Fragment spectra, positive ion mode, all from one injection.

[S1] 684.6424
132.1379 -> I=5 <C7H18NO+>;
252.2681 -> I=10 <C17H34N+>;
264.2676 -> I=45 <C18H34N+>;
265.2523 -> I=19 <C18H33O+>;
270.2784 -> I=5 <C17H36NO+>;
282.2782 -> I=100 <C18H36NO+>;
283.2813 -> I=11;
300.2886 -> I=46 <C18H38NO2+>;
301.2921 -> I=10;
318.2988 -> I=8 <C18H40NO3+>;
384.3811 -> I=5 <C24H50NO2+>;
552.6050 -> I=9 <C37H78NO+>;
553.6094 -> I=47;
630.6154 -> I=4 <C42H80NO2+ loss of 3 H2O>;
648.6258 -> I=26 <C42H82NO3+ loss of 2 H2O>;
666.6396 -> I=50 <C42H84NO4+ loss of H2O>
Assignment: Ion C42H86NO5+, likely [M+H]+ of C42H85NO5; structure open. Likely class: Sphingolipids. Estimated probability 0.92. RT = 25.6 min

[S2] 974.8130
363.2794 -> I=10;
651.5552 -> I=100 <C40H75O6+>;
653.5645 -> I=6 <C47H73O+>;
939.8524 -> I=4;
957.7812 -> I=38
Assignment: Ion C63H108NO6+, likely [M+NH4]+ of C63H104O6; structure open. Likely class: Glycerolipids. Estimated probability 0.93. RT = 27.9 min

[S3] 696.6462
262.2522 -> I=25 <C18H32N+>;
263.2363 -> I=6 <C18H31O+>;
264.2680 -> I=6 <C18H34N+>;
265.2522 -> I=6 <C18H33O+>;
280.2626 -> I=25 <C18H34NO+>;
282.2782 -> I=14 <C18H36NO+>;
298.2734 -> I=14 <C18H36NO2+>;
300.2894 -> I=11 <C18H38NO2+>;
311.2935 -> I=100 <C20H39O2+>;
352.3929 -> I=21 <C24H50N+>;
464.5182 -> I=14 <C32H66N+>;
510.5231 -> I=32 <C33H68NO2+>;
524.5388 -> I=18 <C34H70NO2+>;
538.5530 -> I=6 <C35H72NO2+>;
650.6808 -> I=7;
660.6274 -> I=16 <C43H82NO3+ loss of 2 H2O>;
678.6362 -> I=33 <C43H84NO4+ loss of H2O>;
678.7346 -> I=5
Assignment: Composition C43H86NO5+; not identified further. Likely class: Sphingolipids. Estimated probability 1.00. RT = 25.1 min

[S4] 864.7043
93.0693 -> I=39 <C7H9+>;
95.0849 -> I=45 <C7H11+>;
107.0850 -> I=32 <C8H11+>;
109.1007 -> I=32 <C8H13+>;
119.0850 -> I=24 <C9H11+>;
121.1007 -> I=65 <C9H13+>;
123.1164 -> I=21 <C9H15+>;
133.1008 -> I=26 <C10H13+>;
135.1164 -> I=41 <C10H15+>;
159.1162 -> I=20 <C12H15+>;
161.1319 -> I=25 <C12H17+>;
163.1477 -> I=29 <C12H19+>;
309.2415 -> I=20 <C19H33O3+>;
545.4542 -> I=27 <C35H61O4+>;
567.4401 -> I=37 <C37H59O4+>;
569.4547 -> I=100 <C37H61O4+>;
571.4703 -> I=24 <C37H63O4+>;
597.4844 -> I=37 <C39H65O4+>
Assignment: Lipid: TG 52:8 (C55H90O6, [M+NH4]+). Sum composition; the individual chains are not resolved. RT = 25.8 min

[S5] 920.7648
93.0693 -> I=29 <C7H9+>;
95.0849 -> I=49 <C7H11+>;
107.0850 -> I=31 <C8H11+>;
109.1007 -> I=34 <C8H13+>;
119.0851 -> I=20 <C9H11+>;
121.1008 -> I=47 <C9H13+>;
123.1163 -> I=17 <C9H15+>;
131.0852 -> I=17 <C10H11+>;
133.1007 -> I=24 <C10H13+>;
135.1165 -> I=38 <C10H15+>;
147.1164 -> I=18 <C11H15+>;
149.1320 -> I=23 <C11H17+>;
161.1322 -> I=21 <C12H17+>;
261.2206 -> I=34 <C18H29O+>;
595.4705 -> I=39 <C39H63O4+>;
597.4860 -> I=39 <C39H65O4+>;
623.5022 -> I=42 <C41H67O4+>;
625.5172 -> I=100 <C41H69O4+>
Assignment: Lipid: TG 56:8 (C59H98O6, [M+NH4]+). Only the total of carbons and double bonds is known. RT = 26.8 min

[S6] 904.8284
95.0849 -> I=29 <C7H11+>;
97.1006 -> I=16 <C7H13+>;
109.1007 -> I=23 <C8H13+>;
111.1163 -> I=11 <C8H15+>;
121.1007 -> I=12 <C9H13+>;
123.1164 -> I=15 <C9H15+>;
135.1165 -> I=13 <C10H15+>;
137.1322 -> I=9 <C10H17+>;
265.2517 -> I=17 <C18H33O+>;
577.5172 -> I=23 <C37H69O4+>;
589.5168 -> I=14 <C38H69O4+>;
591.5331 -> I=48 <C38H71O4+>;
603.5324 -> I=25 <C39H71O4+>;
604.5348 -> I=11;
605.5476 -> I=100 <C39H73O4+>;
617.5483 -> I=50 <C40H73O4+>;
619.5640 -> I=24 <C40H75O4+>;
631.5626 -> I=16 <C41H75O4+>
Assignment: [M+NH4]+ of TG 54:2, C57H106O6 (rule-based lipid annotation). Sum composition; the individual chains are not resolved. RT = 28.8 min

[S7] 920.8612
95.0850 -> I=50 <C7H11+>;
97.1007 -> I=30 <C7H13+>;
109.1008 -> I=42 <C8H13+>;
123.1164 -> I=30 <C9H15+>;
135.1166 -> I=20 <C10H15+>;
549.4863 -> I=46 <C35H65O4+>;
563.5029 -> I=43 <C36H67O4+>;
577.5181 -> I=52 <C37H69O4+>;
591.5330 -> I=33 <C38H71O4+>;
605.5489 -> I=27 <C39H73O4+>;
607.5637 -> I=23 <C39H75O4+>;
619.5646 -> I=33 <C40H75O4+>;
621.5801 -> I=94 <C40H77O4+>;
633.5792 -> I=43 <C41H77O4+>;
635.5958 -> I=35 <C41H79O4+>;
647.5957 -> I=100 <C42H79O4+>;
649.6121 -> I=55 <C42H81O4+>;
661.6121 -> I=47 <C43H81O4+>
Assignment: Level 3: TG 55:1 | C58H110O6 | [M+NH4]+. RT = 30.1 min

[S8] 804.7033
519.4957 -> I=6;
533.4791 -> I=100 <C34H63NO3+•>;
547.4724 -> I=59 <C35H63O4+>;
561.5087 -> I=5 <C33H69O6+>;
787.7006 -> I=27 <C50H93NO5+•>
Assignment: Composition C50H94NO6+; not identified further. Likely class: Glycerolipids. Estimated probability 0.92. RT = 26.5 min

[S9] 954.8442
93.0693 -> I=22 <C7H9+>;
95.0849 -> I=63 <C7H11+>;
97.1006 -> I=27 <C7H13+>;
107.0850 -> I=20 <C8H11+>;
109.1007 -> I=49 <C8H13+>;
121.1007 -> I=47 <C9H13+>;
123.1163 -> I=30 <C9H15+>;
135.1164 -> I=42 <C10H15+>;
149.1320 -> I=24 <C11H17+>;
163.1478 -> I=25 <C12H19+>;
263.2361 -> I=19 <C18H31O+>;
571.4697 -> I=20 <C37H63O4+>;
599.5016 -> I=65 <C39H67O4+>;
627.5323 -> I=41 <C41H71O4+>;
631.5641 -> I=35 <C41H75O4+>;
655.5642 -> I=55 <C43H75O4+>;
657.5794 -> I=100 <C43H77O4+>;
659.5953 -> I=55 <C43H79O4+>
Assignment: Composition C61H112NO6+; not identified further. Likely class: Glycerolipids. Estimated probability 1.00. RT = 28.6 min

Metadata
Source given for the study: soil microbial community
Acquired on: LTQ Orbitrap Velos Pro
Preparation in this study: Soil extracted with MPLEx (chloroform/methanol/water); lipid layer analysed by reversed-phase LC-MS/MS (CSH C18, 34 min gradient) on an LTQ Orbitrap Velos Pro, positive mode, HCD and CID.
Sample: time: 30 min after wet-up; method: LC-MS/MS positive mode, reversed-phase lipidomics; material: arid grassland soil; treatment: rewetting with water to 19% gravimetric water
Study: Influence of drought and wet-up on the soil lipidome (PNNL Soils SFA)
